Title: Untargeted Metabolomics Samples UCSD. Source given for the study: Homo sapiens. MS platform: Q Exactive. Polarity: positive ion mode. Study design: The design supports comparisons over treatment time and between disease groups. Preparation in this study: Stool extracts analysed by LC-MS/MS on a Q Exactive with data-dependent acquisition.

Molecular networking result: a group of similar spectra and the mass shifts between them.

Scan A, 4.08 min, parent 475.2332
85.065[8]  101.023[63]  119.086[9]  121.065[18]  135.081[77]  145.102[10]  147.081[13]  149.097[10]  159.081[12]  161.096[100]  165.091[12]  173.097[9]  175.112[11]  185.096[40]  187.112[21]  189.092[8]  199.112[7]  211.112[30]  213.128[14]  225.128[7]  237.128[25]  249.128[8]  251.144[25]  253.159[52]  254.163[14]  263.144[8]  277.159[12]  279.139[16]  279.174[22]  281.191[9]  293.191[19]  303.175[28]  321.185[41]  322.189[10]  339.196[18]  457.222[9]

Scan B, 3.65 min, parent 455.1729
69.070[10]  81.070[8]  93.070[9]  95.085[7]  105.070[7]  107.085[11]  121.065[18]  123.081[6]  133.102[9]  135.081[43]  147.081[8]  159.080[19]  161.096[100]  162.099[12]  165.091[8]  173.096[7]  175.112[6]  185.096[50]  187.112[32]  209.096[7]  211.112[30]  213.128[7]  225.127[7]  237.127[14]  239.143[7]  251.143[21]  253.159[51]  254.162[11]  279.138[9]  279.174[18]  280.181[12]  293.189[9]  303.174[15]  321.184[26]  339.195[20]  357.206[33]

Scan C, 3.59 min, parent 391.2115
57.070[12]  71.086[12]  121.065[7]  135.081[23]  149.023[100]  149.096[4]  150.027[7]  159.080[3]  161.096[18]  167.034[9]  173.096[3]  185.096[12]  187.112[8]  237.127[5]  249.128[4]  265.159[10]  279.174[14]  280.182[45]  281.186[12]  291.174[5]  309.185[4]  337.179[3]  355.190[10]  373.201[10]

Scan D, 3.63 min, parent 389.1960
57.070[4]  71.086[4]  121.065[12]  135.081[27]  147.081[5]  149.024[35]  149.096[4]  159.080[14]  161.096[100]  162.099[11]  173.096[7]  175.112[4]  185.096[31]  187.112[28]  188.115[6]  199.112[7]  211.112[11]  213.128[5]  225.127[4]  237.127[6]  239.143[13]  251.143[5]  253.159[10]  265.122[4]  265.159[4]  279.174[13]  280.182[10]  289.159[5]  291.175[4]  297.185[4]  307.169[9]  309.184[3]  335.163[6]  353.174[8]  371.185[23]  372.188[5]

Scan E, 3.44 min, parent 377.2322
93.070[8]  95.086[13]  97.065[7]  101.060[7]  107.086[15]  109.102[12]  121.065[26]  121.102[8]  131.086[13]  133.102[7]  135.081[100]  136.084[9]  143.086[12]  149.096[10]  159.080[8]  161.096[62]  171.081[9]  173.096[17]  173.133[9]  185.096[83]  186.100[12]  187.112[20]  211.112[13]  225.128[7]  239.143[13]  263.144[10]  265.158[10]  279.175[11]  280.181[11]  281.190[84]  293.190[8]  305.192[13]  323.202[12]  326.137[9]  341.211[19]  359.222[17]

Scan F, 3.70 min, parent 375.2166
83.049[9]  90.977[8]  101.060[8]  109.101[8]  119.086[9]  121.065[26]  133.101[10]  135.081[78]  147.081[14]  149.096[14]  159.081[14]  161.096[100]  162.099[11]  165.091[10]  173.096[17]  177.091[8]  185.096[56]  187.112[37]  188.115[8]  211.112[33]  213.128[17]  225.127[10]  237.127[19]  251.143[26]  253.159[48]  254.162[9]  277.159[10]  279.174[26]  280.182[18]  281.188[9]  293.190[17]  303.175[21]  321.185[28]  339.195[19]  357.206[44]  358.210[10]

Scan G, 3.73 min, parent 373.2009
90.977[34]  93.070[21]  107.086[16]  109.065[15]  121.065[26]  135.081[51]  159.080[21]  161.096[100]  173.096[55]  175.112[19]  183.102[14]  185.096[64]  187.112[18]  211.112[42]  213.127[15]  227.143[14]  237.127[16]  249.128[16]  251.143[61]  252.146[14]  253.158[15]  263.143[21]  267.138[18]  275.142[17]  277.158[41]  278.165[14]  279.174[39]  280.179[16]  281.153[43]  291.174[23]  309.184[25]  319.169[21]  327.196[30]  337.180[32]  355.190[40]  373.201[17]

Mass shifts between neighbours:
B = F +O3S (79.956)
A = F +C4H4O3 (100.017)
D = F +O -H2 (13.979)
F = G +H2 (2.016)
E = F +H2 (2.016)
C = D +H2 (2.016)

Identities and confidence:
F: Putatively methylprednisolone (C22H30O5, [M+H]+): CC1CC2C(C(O)CC3(C)C2CCC3(O)C(=O)CO)C2(C)C=CC(=O)C=C12
B: C22H31O8S+; most likely C22H30O8S as [M+H]+. No structure assigned.
A: Main product ions: 161.096 C11H13O+, 135.081 C9H11O+. C26H34O8, seen as [M+H]+. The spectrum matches Methylprednisolone hemisuccinate, CC1CC2C(C(O)CC3(C)C2CCC3(O)C(=O)COC(=O)CCC(=O)O)C2(C)C=CC(=O)C=C12 (MSI level 2).
D: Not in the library, but it fragments like Methylprednisolone (CC1=C2CC(=O)C=CC2(C)C2C(O)CC3(C)C(CCC3(O)C(=O)CO)C2C1) offset by +13.9793 = +O -H2. (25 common, 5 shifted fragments) So [M+H]+ of C22H28O6. The link is tentative.
G: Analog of prednisone (CC12C=CC(=O)C=C1CCC1C2C(=O)CC2(C)C1CCC2(O)C(=O)CO); mass difference +14.0157, +CH2. 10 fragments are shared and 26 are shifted. Ion C22H29O5+, neutral C22H28O5. Likely change: one more CH2 (methylated form or homolog). Treat the relationship as a lead only.
E: Level 3: related to the [M+H]+ ion of Methylprednisolone, CC1=C2CC(=O)C=CC2(C)C2C(O)CC3(C)C(CCC3(O)C(=O)CO)C2C1, with +H2 (+2.0157 Da). (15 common, 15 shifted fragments) Ion C22H33O5+, neutral C22H32O5. The scaffold is a hypothesis.
C: Composition C22H31O6+; not identified further. Class: Steroids and steroid derivatives.
